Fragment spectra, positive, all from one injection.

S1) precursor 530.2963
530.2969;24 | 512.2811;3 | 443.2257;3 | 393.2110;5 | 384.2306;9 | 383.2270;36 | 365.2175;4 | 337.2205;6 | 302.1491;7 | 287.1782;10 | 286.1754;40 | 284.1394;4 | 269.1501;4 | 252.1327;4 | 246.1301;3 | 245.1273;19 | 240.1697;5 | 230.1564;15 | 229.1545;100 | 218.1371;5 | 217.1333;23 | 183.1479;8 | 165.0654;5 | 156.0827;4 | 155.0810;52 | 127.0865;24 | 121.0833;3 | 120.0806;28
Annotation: Ion C27H40N5O6+, likely [M+H]+ of C27H39N5O6; structure open. Likely class: Polypeptides. Retention time: 209 s.
Possible structures for C27H39N5O6 [M+H]+ (probability): CCC(C)C(NC(=O)C1CCCN1C(=O)CNC(=O)C1CCCN1C(=O)C(N)Cc1ccccc1)C(=O)O 0.30; CC(C)CC(NC(=O)C1CCCN1C(=O)CNC(=O)C1CCCN1C(=O)C(N)Cc1ccccc1)C(=O)O (in silico) 0.07; other 0.63

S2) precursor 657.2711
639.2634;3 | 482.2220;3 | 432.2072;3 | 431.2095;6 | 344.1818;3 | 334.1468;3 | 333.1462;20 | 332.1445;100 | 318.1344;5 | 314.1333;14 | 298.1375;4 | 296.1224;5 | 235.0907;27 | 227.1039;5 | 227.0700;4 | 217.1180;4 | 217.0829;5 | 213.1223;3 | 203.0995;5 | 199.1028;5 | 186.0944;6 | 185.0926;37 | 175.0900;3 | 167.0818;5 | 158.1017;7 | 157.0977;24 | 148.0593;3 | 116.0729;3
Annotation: Ion C27H41N6O13+, likely [M+H]+ of C27H40N6O13; structure open. Likely class: Peptidomimetics. Retention time: 154 s.
Possible structures for C27H40N6O13 [M+H]+ (probability): CC(C)C(NC(=O)C(CC(=O)O)NC(=O)C1CCC(=O)N1)C(=O)N1CCCC1C(=O)NC(CO)C(=O)NC(CCC(=O)O)C(=O)O (in silico) 0.22; other 0.78

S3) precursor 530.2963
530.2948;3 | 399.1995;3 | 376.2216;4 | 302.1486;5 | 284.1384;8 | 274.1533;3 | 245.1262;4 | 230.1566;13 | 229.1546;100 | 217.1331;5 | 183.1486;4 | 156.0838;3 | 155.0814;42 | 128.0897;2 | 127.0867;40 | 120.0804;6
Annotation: Ion C27H40N5O6+, likely [M+H]+ of C27H39N5O6; structure open. Retention time: 225 s.
Possible structures for C27H39N5O6 [M+H]+ (probability): CCC(C)C(NC(=O)C1CCCN1C(=O)C(Cc1ccccc1)NC(=O)C1CCCN1C(=O)CN)C(=O)O 0.49; CC(C)CC(NC(=O)C1CCCN1C(=O)C(Cc1ccccc1)NC(=O)C1CCCN1C(=O)CN)C(=O)O 0.21; other 0.30

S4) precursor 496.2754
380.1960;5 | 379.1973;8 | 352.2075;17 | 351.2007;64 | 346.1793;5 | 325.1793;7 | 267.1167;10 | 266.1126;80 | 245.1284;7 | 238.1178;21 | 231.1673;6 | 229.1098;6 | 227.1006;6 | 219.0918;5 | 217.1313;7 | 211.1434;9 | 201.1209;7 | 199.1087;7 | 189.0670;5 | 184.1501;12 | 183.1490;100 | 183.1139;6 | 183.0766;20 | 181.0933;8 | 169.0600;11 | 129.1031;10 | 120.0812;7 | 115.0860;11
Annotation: Ion C23H38N5O7+, likely [M+H]+ of C23H37N5O7; structure open. Likely class: Polypeptides. Retention time: 199 s.
Possible structures for C23H37N5O7 [M+H]+ (probability): CCC(C)C(NC(=O)C1CCCN1C(=O)CNC(=O)C1CCC(=O)N1)C(=O)NC(C(=O)O)C(C)C (in silico) 0.15; CC(C)CC(NC(=O)C1CCCN1C(=O)CNC(=O)C1CCC(=O)N1)C(=O)NC(C(=O)O)C(C)C (in silico) 0.04; other 0.81

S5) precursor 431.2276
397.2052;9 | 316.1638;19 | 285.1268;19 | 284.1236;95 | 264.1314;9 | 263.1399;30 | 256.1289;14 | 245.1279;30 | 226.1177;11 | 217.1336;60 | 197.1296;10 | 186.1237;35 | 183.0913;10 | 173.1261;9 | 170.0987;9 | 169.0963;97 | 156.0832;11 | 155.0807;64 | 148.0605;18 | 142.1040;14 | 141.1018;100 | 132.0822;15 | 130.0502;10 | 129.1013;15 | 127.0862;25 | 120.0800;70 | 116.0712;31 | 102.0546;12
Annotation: Ion C22H31N4O5+, likely [M+H]+ of C22H30N4O5; structure open. Retention time: 186 s.
Possible structures for C22H30N4O5 [M+H]+ (probability): CC(N)C(=O)N1CCCC1C(=O)NC(Cc1ccccc1)C(=O)N1CCCC1C(=O)O (in silico) 0.12; other 0.88

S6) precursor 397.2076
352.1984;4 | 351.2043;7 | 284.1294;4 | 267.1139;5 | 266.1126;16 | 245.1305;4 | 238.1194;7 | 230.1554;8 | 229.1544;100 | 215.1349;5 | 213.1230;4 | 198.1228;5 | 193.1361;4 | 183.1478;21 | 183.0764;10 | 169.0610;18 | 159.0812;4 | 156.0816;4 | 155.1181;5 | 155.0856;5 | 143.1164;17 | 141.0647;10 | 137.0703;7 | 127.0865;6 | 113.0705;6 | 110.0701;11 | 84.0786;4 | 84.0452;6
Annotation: Ion C18H29N4O6+, likely [M+H]+ of C18H28N4O6; structure open. Likely class: Polypeptides. Retention time: 174 s.
Possible structures for C18H28N4O6 [M+H]+ (probability): CCC(C)C(NC(=O)C1CCCN1C(=O)CNC(=O)C1CCC(=O)N1)C(=O)O (in silico) 0.12; CC(C)CC(NC(=O)C1CCCN1C(=O)CNC(=O)C1CCC(=O)N1)C(=O)O (in silico) 0.06; other 0.82

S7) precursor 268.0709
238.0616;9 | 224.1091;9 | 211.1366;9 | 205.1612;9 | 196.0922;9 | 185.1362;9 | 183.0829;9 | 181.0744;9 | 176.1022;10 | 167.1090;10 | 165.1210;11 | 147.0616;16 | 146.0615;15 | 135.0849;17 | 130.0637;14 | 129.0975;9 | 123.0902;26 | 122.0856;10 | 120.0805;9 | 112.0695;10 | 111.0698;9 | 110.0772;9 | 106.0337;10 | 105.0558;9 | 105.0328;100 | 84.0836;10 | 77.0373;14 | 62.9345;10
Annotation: Ion C11H14ClF3NO+; neutral C11H13ClF3NO, RDBE 4; structure open. Retention time: 242 s.

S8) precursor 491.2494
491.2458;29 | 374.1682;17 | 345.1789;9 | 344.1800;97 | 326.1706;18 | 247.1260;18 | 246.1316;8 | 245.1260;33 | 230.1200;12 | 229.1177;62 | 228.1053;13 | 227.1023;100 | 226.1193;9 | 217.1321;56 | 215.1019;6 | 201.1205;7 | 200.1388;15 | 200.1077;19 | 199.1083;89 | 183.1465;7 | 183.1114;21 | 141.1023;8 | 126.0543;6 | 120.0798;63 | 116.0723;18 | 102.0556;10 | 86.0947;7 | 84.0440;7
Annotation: Ion C24H35N4O7+, likely [M+H]+ of C24H34N4O7; structure open. Likely class: Polypeptides. Retention time: 202 s.
Possible structures for C24H34N4O7 [M+H]+ (probability): CC(C)C(NC(=O)C(CCC(=O)O)NC(=O)C1CCCN1C(=O)C(N)Cc1ccccc1)C(=O)O (in silico) 0.23; other 0.77

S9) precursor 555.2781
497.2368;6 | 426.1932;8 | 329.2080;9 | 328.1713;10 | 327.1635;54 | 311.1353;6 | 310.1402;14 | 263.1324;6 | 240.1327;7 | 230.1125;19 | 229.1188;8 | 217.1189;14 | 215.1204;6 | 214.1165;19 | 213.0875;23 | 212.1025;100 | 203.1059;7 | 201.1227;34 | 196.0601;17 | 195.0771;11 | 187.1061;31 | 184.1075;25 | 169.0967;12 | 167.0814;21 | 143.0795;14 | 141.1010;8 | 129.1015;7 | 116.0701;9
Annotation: Ion C24H39N6O9+, likely [M+H]+ of C24H38N6O9; structure open. Likely class: Polypeptides. Retention time: 160 s.
Possible structures for C24H38N6O9 [M+H]+ (probability): CCC(C)C(NC(=O)C(N)CC(=O)O)C(=O)N1CCCC1C(=O)NC(CC(N)=O)C(=O)N1CCCC1C(=O)O (in silico) 0.07; CC(C)CC(NC(=O)C(N)CC(=O)O)C(=O)N1CCCC1C(=O)NC(CC(N)=O)C(=O)N1CCCC1C(=O)O (in silico) 0.03; other 0.90

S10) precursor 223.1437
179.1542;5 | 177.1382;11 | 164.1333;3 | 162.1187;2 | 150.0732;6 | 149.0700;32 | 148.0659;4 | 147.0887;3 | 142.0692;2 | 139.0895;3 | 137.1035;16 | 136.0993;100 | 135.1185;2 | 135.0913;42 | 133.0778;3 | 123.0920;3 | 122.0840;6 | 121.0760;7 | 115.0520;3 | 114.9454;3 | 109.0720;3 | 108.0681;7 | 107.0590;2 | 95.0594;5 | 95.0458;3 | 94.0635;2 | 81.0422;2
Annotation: The ion is C12H19N2O2+. Retention time: 269 s.

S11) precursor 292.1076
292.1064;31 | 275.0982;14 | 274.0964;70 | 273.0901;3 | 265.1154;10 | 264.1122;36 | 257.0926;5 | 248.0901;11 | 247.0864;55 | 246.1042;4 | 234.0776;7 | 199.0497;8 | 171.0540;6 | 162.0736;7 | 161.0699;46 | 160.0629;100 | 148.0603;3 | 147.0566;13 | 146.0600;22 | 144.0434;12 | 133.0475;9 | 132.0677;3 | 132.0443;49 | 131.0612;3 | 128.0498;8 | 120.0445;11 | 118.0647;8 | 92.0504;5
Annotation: Ion C17H14N3O2+, likely [M+H]+ of C17H13N3O2; structure open. Retention time: 246 s.

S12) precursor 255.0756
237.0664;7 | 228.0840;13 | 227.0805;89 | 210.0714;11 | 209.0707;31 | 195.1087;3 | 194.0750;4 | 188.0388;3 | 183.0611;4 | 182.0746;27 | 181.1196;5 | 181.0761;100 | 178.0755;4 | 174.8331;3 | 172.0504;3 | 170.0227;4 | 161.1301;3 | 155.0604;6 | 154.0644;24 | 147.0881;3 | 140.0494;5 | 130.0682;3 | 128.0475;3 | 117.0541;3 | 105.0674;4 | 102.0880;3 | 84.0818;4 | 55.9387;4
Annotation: Ion C14H11N2O3+, likely [M+H]+ of C14H10N2O3; structure open. Retention time: 282 s.
Possible structures for C14H10N2O3 [M+H]+ (probability): 9H-Pyrido(3,4-b)indole-3-carboxylic acid, 1-acetyl-, CC(=O)c1nc(C(=O)O)cc2c1[nH]c1ccccc12 0.15; O=C(O)c1cc2c([nH]c3ccccc32)c(C=CO)n1 (in silico) 0.10; other 0.75

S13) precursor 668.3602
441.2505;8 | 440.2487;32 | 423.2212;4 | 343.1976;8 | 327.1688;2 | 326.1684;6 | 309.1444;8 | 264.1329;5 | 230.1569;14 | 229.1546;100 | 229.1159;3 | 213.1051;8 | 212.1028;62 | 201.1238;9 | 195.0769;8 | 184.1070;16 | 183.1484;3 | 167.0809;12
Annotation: Ion C30H50N7O10+, likely [M+H]+ of C30H49N7O10; structure open. Retention time: 203 s.

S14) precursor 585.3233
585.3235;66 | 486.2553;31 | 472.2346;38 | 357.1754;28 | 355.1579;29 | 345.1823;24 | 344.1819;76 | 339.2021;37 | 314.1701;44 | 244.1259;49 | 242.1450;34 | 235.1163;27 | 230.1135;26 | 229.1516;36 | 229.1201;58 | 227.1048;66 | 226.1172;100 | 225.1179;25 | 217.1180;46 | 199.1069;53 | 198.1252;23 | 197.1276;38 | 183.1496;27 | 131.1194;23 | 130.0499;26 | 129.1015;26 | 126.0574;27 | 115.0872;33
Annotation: Ion C26H45N6O9+, likely [M+H]+ of C26H44N6O9; structure open. Likely class: Polypeptides. Retention time: 172 s.

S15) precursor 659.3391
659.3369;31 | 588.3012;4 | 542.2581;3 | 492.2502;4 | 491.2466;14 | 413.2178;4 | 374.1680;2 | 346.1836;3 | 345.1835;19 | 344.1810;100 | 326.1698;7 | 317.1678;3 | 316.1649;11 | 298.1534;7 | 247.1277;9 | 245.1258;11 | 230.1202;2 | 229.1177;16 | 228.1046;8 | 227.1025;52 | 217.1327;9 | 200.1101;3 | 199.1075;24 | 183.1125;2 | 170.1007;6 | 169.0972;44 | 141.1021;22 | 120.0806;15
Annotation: Ion C32H47N6O9+, likely [M+H]+ of C32H46N6O9; structure open. Likely class: Carboxylic acids and derivatives. Retention time: 212 s.
Possible structures for C32H46N6O9 [M+H]+ (probability): CC(N)C(=O)N1CCCC1C(=O)NC(Cc1ccccc1)C(=O)N1CCCC1C(=O)NC(CCC(=O)O)C(=O)NC(C(=O)O)C(C)C (in silico) 0.23; other 0.77

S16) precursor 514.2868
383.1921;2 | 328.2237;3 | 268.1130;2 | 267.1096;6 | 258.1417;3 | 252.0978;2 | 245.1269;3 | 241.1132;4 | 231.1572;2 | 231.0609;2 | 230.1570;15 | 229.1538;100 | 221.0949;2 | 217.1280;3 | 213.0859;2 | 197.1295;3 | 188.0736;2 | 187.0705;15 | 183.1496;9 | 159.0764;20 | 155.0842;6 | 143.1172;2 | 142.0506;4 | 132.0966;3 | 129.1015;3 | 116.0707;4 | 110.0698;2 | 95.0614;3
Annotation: The ion is C23H40N5O8+. Retention time: 189 s.

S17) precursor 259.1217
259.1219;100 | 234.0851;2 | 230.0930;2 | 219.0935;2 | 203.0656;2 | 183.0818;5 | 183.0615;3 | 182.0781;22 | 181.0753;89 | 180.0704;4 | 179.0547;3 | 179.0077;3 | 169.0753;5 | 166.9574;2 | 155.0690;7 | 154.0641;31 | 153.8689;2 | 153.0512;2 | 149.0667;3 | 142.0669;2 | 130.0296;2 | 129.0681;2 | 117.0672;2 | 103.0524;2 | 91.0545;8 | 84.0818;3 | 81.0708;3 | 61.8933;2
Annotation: Ion C18H15N2+, likely [M+H]+ of C18H14N2; structure open. Retention time: 248 s.
Possible structures for C18H14N2 [M+H]+ (probability): 1-benzyl-9H-pyrido[3,4-b]indole, c1ccc(Cc2nccc3c2[nH]c2ccccc23)cc1 0.15; Marinoquinoline C, c1ccc(Cc2nc3ccccc3c3cc[nH]c23)cc1 0.07; other 0.78

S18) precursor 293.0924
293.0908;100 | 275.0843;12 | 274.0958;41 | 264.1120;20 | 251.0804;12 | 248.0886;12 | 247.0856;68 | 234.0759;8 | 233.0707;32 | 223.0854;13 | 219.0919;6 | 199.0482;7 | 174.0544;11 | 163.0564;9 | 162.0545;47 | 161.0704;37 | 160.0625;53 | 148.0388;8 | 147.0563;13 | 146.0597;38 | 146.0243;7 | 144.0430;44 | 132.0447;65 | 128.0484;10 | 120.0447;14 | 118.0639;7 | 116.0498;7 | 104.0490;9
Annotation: Ion C17H13N2O3+, likely [M+H]+ of C17H12N2O3; structure open. Retention time: 248 s.
Possible structures (probability): O=C1CC2(O)c3ccccc3N3C(=O)c4ccccc4N1C32 as [M+H]+ 0.18; 2-[(2,5-dioxo-1-phenylpyrrolidin-3-yl)amino]benzoic acid, O=C(O)c1ccccc1NC1CC(=O)N(c2ccccc2)C1=O as [M+H-H2O]+ 0.07; 3-(1,2-benzoxazol-3-yl)-1-phenylpyrrolidine-2,5-dione, O=C1CC(c2noc3ccccc23)C(=O)N1c1ccccc1 as [M+H]+ 0.04; other 0.71

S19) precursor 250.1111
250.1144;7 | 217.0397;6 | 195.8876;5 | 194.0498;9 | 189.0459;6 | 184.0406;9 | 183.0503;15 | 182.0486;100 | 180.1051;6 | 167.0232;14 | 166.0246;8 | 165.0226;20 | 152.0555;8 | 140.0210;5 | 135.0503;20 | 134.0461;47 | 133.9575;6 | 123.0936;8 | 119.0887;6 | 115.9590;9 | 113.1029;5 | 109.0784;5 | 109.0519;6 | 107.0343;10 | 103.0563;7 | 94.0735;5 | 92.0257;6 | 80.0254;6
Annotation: Ion C11H16N5S+, likely [M+H]+ of C11H15N5S; structure open. Likely class: Imidazopyrimidines. Retention time: 275 s.
Possible structures for C11H15N5S [M+H]+ (probability): N-(3-methylbut-2-enyl)-2-methylsulfanyl-7H-purin-6-amine, CSc1nc(NCC=C(C)C)c2[nH]cnc2n1 0.33; other 0.67

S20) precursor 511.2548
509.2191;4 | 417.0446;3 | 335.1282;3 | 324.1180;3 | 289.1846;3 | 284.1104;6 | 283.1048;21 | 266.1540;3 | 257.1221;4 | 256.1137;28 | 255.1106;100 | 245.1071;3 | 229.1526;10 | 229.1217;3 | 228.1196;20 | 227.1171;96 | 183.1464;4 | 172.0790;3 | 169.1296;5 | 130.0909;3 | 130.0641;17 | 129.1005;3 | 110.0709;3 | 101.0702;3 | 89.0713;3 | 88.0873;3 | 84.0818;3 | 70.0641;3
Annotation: Ion C27H35N4O6+, likely [M+H]+ of C27H34N4O6; structure open. Retention time: 266 s.

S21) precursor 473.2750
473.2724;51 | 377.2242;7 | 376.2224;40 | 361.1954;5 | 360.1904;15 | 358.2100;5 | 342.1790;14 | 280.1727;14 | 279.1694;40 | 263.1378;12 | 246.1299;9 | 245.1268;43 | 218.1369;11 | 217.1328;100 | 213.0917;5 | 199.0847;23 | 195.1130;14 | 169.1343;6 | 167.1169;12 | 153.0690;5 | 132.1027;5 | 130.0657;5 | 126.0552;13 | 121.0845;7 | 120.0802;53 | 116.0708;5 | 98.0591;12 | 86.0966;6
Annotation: Ion C25H37N4O5+, likely [M+H]+ of C25H36N4O5; structure open. Likely class: Polypeptides. Retention time: 221 s.
Possible structures for C25H36N4O5 [M+H]+ (probability): CCC(C)C(NC(=O)C(Cc1ccccc1)NC(=O)C1CCCN1C(=O)C1CCCN1)C(=O)O (in silico) 0.06; CC(C)CC(NC(=O)C(Cc1ccccc1)NC(=O)C1CCCN1C(=O)C1CCCN1)C(=O)O (in silico) 0.05; other 0.89

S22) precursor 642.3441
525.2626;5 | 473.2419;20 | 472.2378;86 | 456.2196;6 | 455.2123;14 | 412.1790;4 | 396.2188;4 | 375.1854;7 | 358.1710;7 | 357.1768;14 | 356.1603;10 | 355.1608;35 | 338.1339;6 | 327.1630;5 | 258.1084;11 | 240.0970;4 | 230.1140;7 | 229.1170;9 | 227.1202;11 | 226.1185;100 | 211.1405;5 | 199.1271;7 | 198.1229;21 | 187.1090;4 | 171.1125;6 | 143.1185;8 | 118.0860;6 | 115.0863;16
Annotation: Ion C28H48N7O10+, likely [M+H]+ of C28H47N7O10; structure open. Retention time: 185 s.
Possible structures for C28H47N7O10 [M+H]+ (probability): CCC(C)C(NC(=O)CN)C(=O)N1CCCC1C(=O)NC(CCC(N)=O)C(=O)NC(CCC(=O)O)C(=O)NC(C(=O)O)C(C)C (in silico) 0.10; other 0.90

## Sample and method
Source given for the study: environmental samples
Acquired on: maXis
Preparation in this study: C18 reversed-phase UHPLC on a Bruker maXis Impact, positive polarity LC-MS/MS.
Setting: cave
Material: bacterial isolate
Data set: Cave Bacteria Metabolic Profiling
